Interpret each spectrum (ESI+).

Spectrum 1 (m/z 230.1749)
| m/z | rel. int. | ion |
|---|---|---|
| 83.0871 | 9 |  |
| 84.9602 | 12 |  |
| 149.1324 | 20 | C11H17+ (loss of CH7NO3) |
| 166.1587 | 25 | C11H20N+ (loss of CH2O2 + H2O) |
| 167.1454 | 9 |  |
| 192.9128 | 8 |  |
| 208.9579 | 9 |  |
| 210.9238 | 4 |  |
| 212.1644 | 100 | C12H22NO2+ (loss of H2O) |
| 213.1711 | 15 |  |
Likely formula C12H23NO3 ([M+H]+, ion C12H24NO3+). Class: Fatty Acyls. Eluted at 222 s.
Chance of each structure for C12H23NO3 [M+H]+: 12-amino-12-oxododecanoic acid, NC(=O)CCCCCCCCCCC(=O)O (in silico): 0.21 | none of these: 0.79

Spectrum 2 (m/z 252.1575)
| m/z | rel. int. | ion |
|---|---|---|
| 84.9608 | 10 |  |
| 89.0603 | 41 |  |
| 95.0869 | 9 | C7H11+ |
| 103.0769 | 38 |  |
| 117.9987 | 9 |  |
| 133.0877 | 9 |  |
| 136.0094 | 21 |  |
| 197.1187 | 12 | C11H17O3+ (loss of CH6NNa) |
| 247.0870 | 11 |  |
| 252.1570 | 100 | C12H23NNaO3+ (precursor) |
Likely formula C12H23NO3 ([M+Na]+, ion C12H23NNaO3+). Class: Fatty Acyls. Another ion of the same compound would help confirm this. Eluted at 222 s.

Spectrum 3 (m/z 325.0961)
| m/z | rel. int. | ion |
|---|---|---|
| 86.0976 | 7 | C5H12N+ |
| 92.0506 | 12 | C6H6N+ |
| 108.0448 | 32 | C6H6NO+ |
| 142.0611 | 45 | C5H8N3O2+ |
| 156.0113 | 93 | C6H6NO2S+ |
| 170.0947 | 21 |  |
| 231.0914 | 6 |  |
| 233.1680 | 5 |  |
| 297.0697 | 24 |  |
| 325.0963 | 100 | C13H17N4O4S+ (precursor) |
Likely formula C13H16N4O4S ([M+H]+, ion C13H17N4O4S+). Class: Benzene and substituted derivatives. Eluted at 230 s.
Chance of each structure for C13H16N4O4S [M+H]+: CCOc1nc(NS(=O)(=O)c2ccc(N)cc2)cc(OC)n1 (in silico): 0.09 | CCOc1cc(NS(=O)(=O)c2ccc(N)cc2)nc(OC)n1 (in silico): 0.05 | CCOc1cc(OC)nc(NS(=O)(=O)c2ccc(N)cc2)n1 (in silico): 0.03 | none of these: 0.83

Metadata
Sample origin: Homo sapiens
Mass spectrometer: Q Exactive
Preparation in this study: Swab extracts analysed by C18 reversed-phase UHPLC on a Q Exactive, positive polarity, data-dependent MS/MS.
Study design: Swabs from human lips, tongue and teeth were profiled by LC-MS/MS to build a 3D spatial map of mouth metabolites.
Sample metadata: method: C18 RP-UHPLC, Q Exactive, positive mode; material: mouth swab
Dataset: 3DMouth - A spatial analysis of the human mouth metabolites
Keywords: Human, Swab, Mouth, Teeth
MassIVE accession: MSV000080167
